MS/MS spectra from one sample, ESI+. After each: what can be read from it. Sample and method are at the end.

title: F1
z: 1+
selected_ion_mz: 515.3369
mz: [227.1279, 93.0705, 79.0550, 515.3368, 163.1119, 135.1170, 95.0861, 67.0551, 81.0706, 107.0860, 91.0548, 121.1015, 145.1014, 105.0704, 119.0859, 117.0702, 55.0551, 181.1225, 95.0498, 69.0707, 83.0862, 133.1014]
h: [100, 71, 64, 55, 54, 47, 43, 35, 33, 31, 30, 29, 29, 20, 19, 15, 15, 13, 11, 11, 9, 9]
Composition C31H47O6+; not identified further. (p = 0.93). Energy setting: 27.5.
Annotated peaks: 55.0551 C4H7+; 67.0551 C5H7+; 69.0707 C5H9+; 79.0550 C6H7+; 81.0706 C6H9+; 83.0862 C6H11+; 91.0548 C7H7+; 93.0705 C7H9+; 95.0498 C6H7O+; 95.0861 C7H11+; 105.0704 C8H9+; 107.0860 C8H11+; 117.0702 C9H9+; 119.0859 C9H11+; 121.1015 C9H13+; 133.1014 C10H13+; 135.1170 C10H15+; 145.1014 C11H13+; 163.1119 C11H15O+; 181.1225 C11H17O2+; 227.1279 C12H19O4+; 515.3368 C31H47O6+ (precursor)

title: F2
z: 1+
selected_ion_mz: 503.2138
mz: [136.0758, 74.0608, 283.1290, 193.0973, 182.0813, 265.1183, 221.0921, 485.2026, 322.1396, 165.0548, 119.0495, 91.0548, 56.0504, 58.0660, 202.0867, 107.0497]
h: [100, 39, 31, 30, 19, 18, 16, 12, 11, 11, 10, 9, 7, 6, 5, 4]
Likely formula C24H30N4O8 ([M+H]+, ion C24H31N4O8+). (p = 0.98). Energy setting: 27.5.
Ranked candidates for C24H30N4O8 [M+H]+: CC(O)C(NC(=O)C(Cc1ccc(O)cc1)NC(=O)CN)C(=O)NC(Cc1ccc(O)cc1)C(=O)O (in silico) 22%; something else 78%
Annotated peaks: 56.0504 C3H6N+; 58.0660 C3H8N+; 74.0608 C3H8NO+; 91.0548 C7H7+; 107.0497 C7H7O+; 119.0495 C8H7O+; 136.0758 C8H10NO+; 165.0548 C9H9O3+; 182.0813 C9H12NO3+; 193.0973 C10H13N2O2+; 202.0867 C12H12NO2+; 221.0921 C11H13N2O3+; 265.1183 C13H17N2O4+; 283.1290 C13H19N2O5+; 322.1396 C15H20N3O5+

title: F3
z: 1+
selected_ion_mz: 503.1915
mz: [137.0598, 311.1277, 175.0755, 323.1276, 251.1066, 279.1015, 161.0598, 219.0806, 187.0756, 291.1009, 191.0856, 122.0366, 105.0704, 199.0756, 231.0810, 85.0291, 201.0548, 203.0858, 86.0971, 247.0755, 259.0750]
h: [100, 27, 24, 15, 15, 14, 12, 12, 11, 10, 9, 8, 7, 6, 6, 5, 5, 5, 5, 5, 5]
Composition C26H31O10+; not identified further. (p = 1.00). Energy setting: 27.5.
Annotated peaks: 85.0291 C4H5O2+; 105.0704 C8H9+; 137.0598 C8H9O2+; 161.0598 C10H9O2+; 175.0755 C11H11O2+; 187.0756 C12H11O2+; 191.0856 C15H11+; 199.0756 C13H11O2+; 201.0548 C12H9O3+; 203.0858 C16H11+; 219.0806 C16H11O+; 231.0810 C17H11O+; 247.0755 C17H11O2+; 251.1066 C17H15O2+; 279.1015 C18H15O3+; 311.1277 C19H19O4+; 323.1276 C20H19O4+

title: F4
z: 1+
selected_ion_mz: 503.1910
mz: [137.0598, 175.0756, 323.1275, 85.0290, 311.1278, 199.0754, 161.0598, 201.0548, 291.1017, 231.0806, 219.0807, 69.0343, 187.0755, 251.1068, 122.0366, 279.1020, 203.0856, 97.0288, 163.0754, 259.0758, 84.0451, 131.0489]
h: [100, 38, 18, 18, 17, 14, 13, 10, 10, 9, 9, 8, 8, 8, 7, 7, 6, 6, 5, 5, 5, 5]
Composition C26H31O10+; not identified further. (p = 1.00). Energy setting: 27.5.
Annotated peaks: 69.0343 C4H5O+; 85.0290 C4H5O2+; 97.0288 C5H5O2+; 131.0489 C9H7O+; 137.0598 C8H9O2+; 161.0598 C10H9O2+; 163.0754 C10H11O2+; 175.0756 C11H11O2+; 187.0755 C12H11O2+; 199.0754 C13H11O2+; 201.0548 C12H9O3+; 203.0856 C16H11+; 219.0807 C16H11O+; 231.0806 C17H11O+; 251.1068 C17H15O2+; 259.0758 C18H11O2+; 279.1020 C18H15O3+; 291.1017 C19H15O3+; 311.1278 C19H19O4+

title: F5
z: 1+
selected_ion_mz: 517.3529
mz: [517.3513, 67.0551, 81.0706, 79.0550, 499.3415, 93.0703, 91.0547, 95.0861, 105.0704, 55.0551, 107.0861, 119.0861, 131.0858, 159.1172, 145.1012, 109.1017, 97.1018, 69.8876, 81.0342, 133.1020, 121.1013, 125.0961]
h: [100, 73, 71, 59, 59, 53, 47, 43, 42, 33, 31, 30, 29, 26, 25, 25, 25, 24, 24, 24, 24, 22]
Composition C31H49O6+; not identified further. (p = 0.98). Energy setting: 27.5.
Annotated peaks: 55.0551 C4H7+; 67.0551 C5H7+; 79.0550 C6H7+; 81.0342 C5H5O+; 81.0706 C6H9+; 91.0547 C7H7+; 93.0703 C7H9+; 95.0861 C7H11+; 97.1018 C7H13+; 105.0704 C8H9+; 107.0861 C8H11+; 109.1017 C8H13+; 119.0861 C9H11+; 121.1013 C9H13+; 125.0961 C8H13O+; 131.0858 C10H11+; 133.1020 C10H13+; 145.1012 C11H13+; 159.1172 C12H15+; 517.3513 C31H49O6+ (precursor)

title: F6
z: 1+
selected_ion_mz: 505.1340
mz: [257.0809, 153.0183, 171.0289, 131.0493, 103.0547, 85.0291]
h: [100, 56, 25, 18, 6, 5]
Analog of 6''-Malonylcosmosiin (O=C(O)CC(=O)OCC1OC(Oc2cc(O)c3c(=O)cc(-c4ccc(O)cc4)oc3c2)C(O)C(O)C1O); mass difference -13.9793, +H2 -O. (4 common, 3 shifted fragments) Ion C24H25O12+, neutral C24H24O12. Treat the relationship as a lead only. Energy setting: 27.5.
Annotated peaks: 131.0493 C9H7O+; 153.0183 C7H5O4+; 171.0289 C7H7O5+; 257.0809 C15H13O4+

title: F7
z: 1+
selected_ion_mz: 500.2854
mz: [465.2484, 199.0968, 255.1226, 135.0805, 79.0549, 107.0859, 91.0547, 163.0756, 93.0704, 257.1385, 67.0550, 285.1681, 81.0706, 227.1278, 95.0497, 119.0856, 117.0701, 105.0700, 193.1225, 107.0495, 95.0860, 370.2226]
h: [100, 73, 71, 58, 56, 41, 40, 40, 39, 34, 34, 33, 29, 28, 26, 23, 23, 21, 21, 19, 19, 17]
Likely formula C25H38O9 ([M+NH4]+, ion C25H42NO9+). (p = 0.95). Energy setting: 27.5.
Annotated peaks: 67.0550 C5H7+; 79.0549 C6H7+; 81.0706 C6H9+; 91.0547 C7H7+; 93.0704 C7H9+; 95.0497 C6H7O+; 95.0860 C7H11+; 105.0700 C8H9+; 107.0495 C7H7O+; 107.0859 C8H11+; 117.0701 C9H9+; 119.0856 C9H11+; 135.0805 C9H11O+; 163.0756 C10H11O2+; 193.1225 C12H17O2+; 199.0968 C10H15O4+; 227.1278 C12H19O4+; 255.1226 C13H19O5+; 257.1385 C13H21O5+; 370.2226 C19H32NO6+; 465.2484 C25H37O8+ (H2O + NH3 lost)

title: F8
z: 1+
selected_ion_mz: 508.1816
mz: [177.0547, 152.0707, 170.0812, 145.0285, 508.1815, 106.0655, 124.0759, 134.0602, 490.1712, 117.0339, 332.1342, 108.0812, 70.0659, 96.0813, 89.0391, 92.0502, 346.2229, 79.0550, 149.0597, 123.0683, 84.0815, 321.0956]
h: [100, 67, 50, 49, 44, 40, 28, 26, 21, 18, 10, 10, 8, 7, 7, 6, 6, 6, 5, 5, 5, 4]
Composition C24H30NO11+; not identified further. (p = 1.00). Energy setting: 27.5.
Annotated peaks: 70.0659 C4H8N+; 79.0550 C6H7+; 84.0815 C5H10N+; 89.0391 C7H5+; 92.0502 C6H6N+; 96.0813 C6H10N+; 106.0655 C7H8N+; 108.0812 C7H10N+; 117.0339 C8H5O+; 124.0759 C7H10NO+; 134.0602 C8H8NO+; 145.0285 C9H5O2+; 149.0597 C9H9O2+; 152.0707 C8H10NO2+; 170.0812 C8H12NO3+; 177.0547 C10H9O3+; 332.1342 C14H22NO8+; 490.1712 C24H28NO10+ (H2O lost); 508.1815 C24H30NO11+ (precursor)

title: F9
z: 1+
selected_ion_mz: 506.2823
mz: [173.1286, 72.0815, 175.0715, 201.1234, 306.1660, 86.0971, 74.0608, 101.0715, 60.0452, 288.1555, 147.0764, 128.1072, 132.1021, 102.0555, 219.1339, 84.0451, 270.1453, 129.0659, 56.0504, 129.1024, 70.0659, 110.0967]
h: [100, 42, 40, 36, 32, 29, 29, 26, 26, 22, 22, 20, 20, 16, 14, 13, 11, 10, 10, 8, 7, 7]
Likely formula C21H39N5O9 ([M+H]+, ion C21H40N5O9+). (p = 0.95). Energy setting: 27.5.
Annotated peaks: 56.0504 C3H6N+; 60.0452 C2H6NO+; 70.0659 C4H8N+; 72.0815 C4H10N+; 74.0608 C3H8NO+; 84.0451 C4H6NO+; 86.0971 C5H12N+; 101.0715 C4H9N2O+; 102.0555 C4H8NO2+; 110.0967 C7H12N+; 128.1072 C7H14NO+; 129.0659 C5H9N2O2+; 129.1024 C6H13N2O+; 132.1021 C6H14NO2+; 147.0764 C5H11N2O3+; 173.1286 C8H17N2O2+; 175.0715 C6H11N2O4+; 201.1234 C9H17N2O3+; 219.1339 C9H19N2O4+; 270.1453 C12H20N3O4+; 288.1555 C12H22N3O5+; 306.1660 C12H24N3O6+

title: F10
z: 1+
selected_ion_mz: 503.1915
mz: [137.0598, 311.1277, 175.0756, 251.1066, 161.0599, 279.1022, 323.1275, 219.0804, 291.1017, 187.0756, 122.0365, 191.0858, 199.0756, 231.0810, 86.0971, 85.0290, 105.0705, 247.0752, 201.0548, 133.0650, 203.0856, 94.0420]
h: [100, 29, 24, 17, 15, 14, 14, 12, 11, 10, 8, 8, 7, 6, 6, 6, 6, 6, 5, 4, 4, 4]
[M+H-H2O]+, C26H32O11, COc1cc(C2Oc3c(OC)cc(C=CCO)cc3C2CO)ccc1OC1OC(CO)C(O)C(O)C1O, Dehydrodiconiferyl alcohol 4-O-beta-D-glucopyranoside [level 2] Isomers are not excluded. Energy setting: 27.5.
Annotated peaks: 85.0290 C4H5O2+; 105.0705 C8H9+; 133.0650 C9H9O+; 137.0598 C8H9O2+; 161.0599 C10H9O2+; 175.0756 C11H11O2+; 187.0756 C12H11O2+; 191.0858 C15H11+; 199.0756 C13H11O2+; 203.0856 C16H11+; 219.0804 C16H11O+; 231.0810 C17H11O+; 247.0752 C17H11O2+; 251.1066 C17H15O2+; 279.1022 C18H15O3+; 291.1017 C19H15O3+; 311.1277 C19H19O4+

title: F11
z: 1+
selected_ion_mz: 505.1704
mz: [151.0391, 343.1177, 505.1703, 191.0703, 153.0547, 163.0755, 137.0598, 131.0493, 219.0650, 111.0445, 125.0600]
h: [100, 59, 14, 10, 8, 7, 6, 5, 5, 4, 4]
Composition C25H29O11+; not identified further. (p = 0.95). Energy setting: 27.5.
Annotated peaks: 111.0445 C6H7O2+; 125.0600 C7H9O2+; 131.0493 C9H7O+; 137.0598 C8H9O2+; 151.0391 C8H7O3+; 153.0547 C8H9O3+; 163.0755 C10H11O2+; 191.0703 C11H11O3+; 219.0650 C12H11O4+; 343.1177 C19H19O6+; 505.1703 C25H29O11+ (precursor)

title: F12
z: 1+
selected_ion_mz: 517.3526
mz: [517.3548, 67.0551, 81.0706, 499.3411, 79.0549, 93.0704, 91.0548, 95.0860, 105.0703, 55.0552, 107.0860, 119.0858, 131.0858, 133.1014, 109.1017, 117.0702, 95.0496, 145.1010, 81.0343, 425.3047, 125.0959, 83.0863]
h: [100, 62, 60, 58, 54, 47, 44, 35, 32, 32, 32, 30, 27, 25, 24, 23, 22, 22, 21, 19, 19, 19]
Composition C31H49O6+; not identified further. (p = 0.98). Energy setting: 27.5.
Annotated peaks: 55.0552 C4H7+; 67.0551 C5H7+; 79.0549 C6H7+; 81.0343 C5H5O+; 81.0706 C6H9+; 83.0863 C6H11+; 91.0548 C7H7+; 93.0704 C7H9+; 95.0496 C6H7O+; 95.0860 C7H11+; 105.0703 C8H9+; 107.0860 C8H11+; 109.1017 C8H13+; 117.0702 C9H9+; 119.0858 C9H11+; 125.0959 C8H13O+; 131.0858 C10H11+; 133.1014 C10H13+; 145.1010 C11H13+; 517.3548 C31H49O6+ (precursor)

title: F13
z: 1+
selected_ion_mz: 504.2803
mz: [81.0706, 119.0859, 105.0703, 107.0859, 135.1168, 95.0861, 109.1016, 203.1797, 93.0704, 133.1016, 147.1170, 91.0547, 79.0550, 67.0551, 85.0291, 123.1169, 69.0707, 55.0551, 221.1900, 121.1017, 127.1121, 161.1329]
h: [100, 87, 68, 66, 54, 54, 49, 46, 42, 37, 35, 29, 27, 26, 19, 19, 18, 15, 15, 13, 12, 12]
Likely formula C24H38O10 ([M+NH4]+, ion C24H42NO10+). (p = 0.98). Energy setting: 27.5.
Annotated peaks: 55.0551 C4H7+; 67.0551 C5H7+; 69.0707 C5H9+; 79.0550 C6H7+; 81.0706 C6H9+; 85.0291 C4H5O2+; 91.0547 C7H7+; 93.0704 C7H9+; 95.0861 C7H11+; 105.0703 C8H9+; 107.0859 C8H11+; 109.1016 C8H13+; 119.0859 C9H11+; 121.1017 C9H13+; 123.1169 C9H15+; 127.1121 C8H15O+; 133.1016 C10H13+; 135.1168 C10H15+; 147.1170 C11H15+; 161.1329 C12H17+; 203.1797 C15H23+; 221.1900 C15H25O+

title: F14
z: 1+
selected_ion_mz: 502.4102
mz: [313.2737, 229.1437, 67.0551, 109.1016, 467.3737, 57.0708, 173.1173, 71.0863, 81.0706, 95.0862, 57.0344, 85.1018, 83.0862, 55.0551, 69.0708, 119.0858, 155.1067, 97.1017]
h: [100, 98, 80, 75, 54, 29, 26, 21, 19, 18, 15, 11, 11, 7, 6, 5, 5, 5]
Tentative composition C28H56NO6+. Energy setting: 27.5.
Annotated peaks: 55.0551 C4H7+; 57.0344 C3H5O+; 57.0708 C4H9+; 67.0551 C5H7+; 69.0708 C5H9+; 71.0863 C5H11+; 81.0706 C6H9+; 83.0862 C6H11+; 85.1018 C6H13+; 95.0862 C7H11+; 97.1017 C7H13+; 109.1016 C8H13+; 119.0858 C9H11+; 155.1067 C9H15O2+; 173.1173 C9H17O3+; 229.1437 C12H21O4+; 313.2737 C19H37O3+; 467.3737 C28H51O5+ (H2O + NH3 lost)

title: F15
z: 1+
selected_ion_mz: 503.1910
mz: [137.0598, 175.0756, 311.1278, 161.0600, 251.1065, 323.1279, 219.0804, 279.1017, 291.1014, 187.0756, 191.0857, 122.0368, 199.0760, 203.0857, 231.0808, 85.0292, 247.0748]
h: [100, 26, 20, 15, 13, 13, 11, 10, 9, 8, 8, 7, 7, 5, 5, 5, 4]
[M+H-H2O]+ of Dehydrodiconiferyl alcohol 4-O-beta-D-glucopyranoside (C26H32O11); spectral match. COc1cc(C2Oc3c(OC)cc(C=CCO)cc3C2CO)ccc1OC1OC(CO)C(O)C(O)C1O Stereochemistry is not determined. Energy setting: 27.5.
Annotated peaks: 85.0292 C4H5O2+; 137.0598 C8H9O2+; 161.0600 C10H9O2+; 175.0756 C11H11O2+; 187.0756 C12H11O2+; 191.0857 C15H11+; 199.0760 C13H11O2+; 203.0857 C16H11+; 219.0804 C16H11O+; 231.0808 C17H11O+; 251.1065 C17H15O2+; 279.1017 C18H15O3+; 291.1014 C19H15O3+; 311.1278 C19H19O4+; 323.1279 C20H19O4+

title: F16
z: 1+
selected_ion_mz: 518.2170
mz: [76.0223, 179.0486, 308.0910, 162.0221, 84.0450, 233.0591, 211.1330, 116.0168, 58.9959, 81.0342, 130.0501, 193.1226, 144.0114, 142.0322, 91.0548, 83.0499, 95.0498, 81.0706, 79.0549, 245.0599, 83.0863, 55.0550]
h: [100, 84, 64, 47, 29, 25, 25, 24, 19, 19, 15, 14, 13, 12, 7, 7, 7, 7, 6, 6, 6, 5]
Likely formula C22H35N3O9S ([M+H]+, ion C22H36N3O9S+). (p = 0.91). Energy setting: 27.5.
Annotated peaks: 55.0550 C4H7+; 58.9959 C2H3S+; 76.0223 C2H6NS+; 79.0549 C6H7+; 81.0342 C5H5O+; 81.0706 C6H9+; 83.0499 C5H7O+; 83.0863 C6H11+; 84.0450 C4H6NO+; 91.0548 C7H7+; 95.0498 C6H7O+; 116.0168 C4H6NOS+; 130.0501 C5H8NO3+; 142.0322 C6H8NOS+; 144.0114 C5H6NO2S+; 162.0221 C5H8NO3S+; 179.0486 C5H11N2O3S+; 193.1226 C12H17O2+; 211.1330 C12H19O3+; 233.0591 C8H13N2O4S+; 308.0910 C10H18N3O6S+

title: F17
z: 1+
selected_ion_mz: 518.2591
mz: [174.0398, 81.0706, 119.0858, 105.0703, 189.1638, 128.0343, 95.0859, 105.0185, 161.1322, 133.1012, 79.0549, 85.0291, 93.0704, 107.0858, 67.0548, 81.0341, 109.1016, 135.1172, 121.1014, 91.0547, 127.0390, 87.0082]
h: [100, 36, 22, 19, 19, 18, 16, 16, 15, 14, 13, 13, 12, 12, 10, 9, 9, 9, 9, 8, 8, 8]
Composition C24H40NO11+; not identified further. (p = 1.00). Energy setting: 27.5.
Annotated peaks: 67.0548 C5H7+; 79.0549 C6H7+; 81.0341 C5H5O+; 81.0706 C6H9+; 85.0291 C4H5O2+; 87.0082 C3H3O3+; 91.0547 C7H7+; 93.0704 C7H9+; 95.0859 C7H11+; 105.0185 C3H5O4+; 105.0703 C8H9+; 107.0858 C8H11+; 109.1016 C8H13+; 119.0858 C9H11+; 121.1014 C9H13+; 127.0390 C6H7O3+; 133.1012 C10H13+; 135.1172 C10H15+; 161.1322 C12H17+; 174.0398 C6H8NO5+; 189.1638 C14H21+

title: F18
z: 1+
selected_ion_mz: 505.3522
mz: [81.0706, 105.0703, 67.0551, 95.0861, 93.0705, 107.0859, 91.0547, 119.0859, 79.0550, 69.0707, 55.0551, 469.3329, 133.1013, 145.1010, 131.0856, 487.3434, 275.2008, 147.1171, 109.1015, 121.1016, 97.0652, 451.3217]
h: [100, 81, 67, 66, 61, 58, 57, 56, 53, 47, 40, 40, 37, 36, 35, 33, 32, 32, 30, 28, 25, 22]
Composition C30H49O6+; not identified further. (p = 1.00). Energy setting: 27.5.
Annotated peaks: 55.0551 C4H7+; 67.0551 C5H7+; 69.0707 C5H9+; 79.0550 C6H7+; 81.0706 C6H9+; 91.0547 C7H7+; 93.0705 C7H9+; 95.0861 C7H11+; 97.0652 C6H9O+; 105.0703 C8H9+; 107.0859 C8H11+; 109.1015 C8H13+; 119.0859 C9H11+; 121.1016 C9H13+; 131.0856 C10H11+; 133.1013 C10H13+; 145.1010 C11H13+; 147.1171 C11H15+; 275.2008 C18H27O2+; 451.3217 C30H43O3+ (3 H2O lost); 469.3329 C30H45O4+ (2 H2O lost); 487.3434 C30H47O5+ (H2O lost)

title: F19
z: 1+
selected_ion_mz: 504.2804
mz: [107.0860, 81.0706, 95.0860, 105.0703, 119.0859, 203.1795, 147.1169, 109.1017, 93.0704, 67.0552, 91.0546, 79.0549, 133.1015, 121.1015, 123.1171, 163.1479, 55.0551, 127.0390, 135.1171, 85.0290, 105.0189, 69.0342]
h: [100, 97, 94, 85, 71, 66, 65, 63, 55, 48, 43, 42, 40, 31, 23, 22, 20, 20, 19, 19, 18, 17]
Likely formula C24H38O10 ([M+NH4]+, ion C24H42NO10+). (p = 0.97). Energy setting: 27.5.
Annotated peaks: 55.0551 C4H7+; 67.0552 C5H7+; 69.0342 C4H5O+; 79.0549 C6H7+; 81.0706 C6H9+; 85.0290 C4H5O2+; 91.0546 C7H7+; 93.0704 C7H9+; 95.0860 C7H11+; 105.0189 C3H5O4+; 105.0703 C8H9+; 107.0860 C8H11+; 109.1017 C8H13+; 119.0859 C9H11+; 121.1015 C9H13+; 123.1171 C9H15+; 127.0390 C6H7O3+; 133.1015 C10H13+; 135.1171 C10H15+; 147.1169 C11H15+; 163.1479 C12H19+; 203.1795 C15H23+

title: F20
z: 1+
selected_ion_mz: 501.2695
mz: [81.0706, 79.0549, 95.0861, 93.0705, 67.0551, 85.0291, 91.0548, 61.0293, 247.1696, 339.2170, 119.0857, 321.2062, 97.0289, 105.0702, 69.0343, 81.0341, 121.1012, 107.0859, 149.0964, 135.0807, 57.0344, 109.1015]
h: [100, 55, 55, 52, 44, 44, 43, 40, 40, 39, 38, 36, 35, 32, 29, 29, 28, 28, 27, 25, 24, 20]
Composition C25H41O10+; not identified further. (p = 0.93). Energy setting: 27.5.
Annotated peaks: 57.0344 C3H5O+; 61.0293 C2H5O2+; 67.0551 C5H7+; 69.0343 C4H5O+; 79.0549 C6H7+; 81.0341 C5H5O+; 81.0706 C6H9+; 85.0291 C4H5O2+; 91.0548 C7H7+; 93.0705 C7H9+; 95.0861 C7H11+; 97.0289 C5H5O2+; 105.0702 C8H9+; 107.0859 C8H11+; 109.1015 C8H13+; 119.0857 C9H11+; 121.1012 C9H13+; 135.0807 C9H11O+; 149.0964 C10H13O+; 247.1696 C16H23O2+; 321.2062 C19H29O4+; 339.2170 C19H31O5+

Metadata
Study organism: Raphanus sativus
Instrument: Q Exactive
Title: Reference metabolome of Raphanus sativus, several tissues, redundant spectra removed
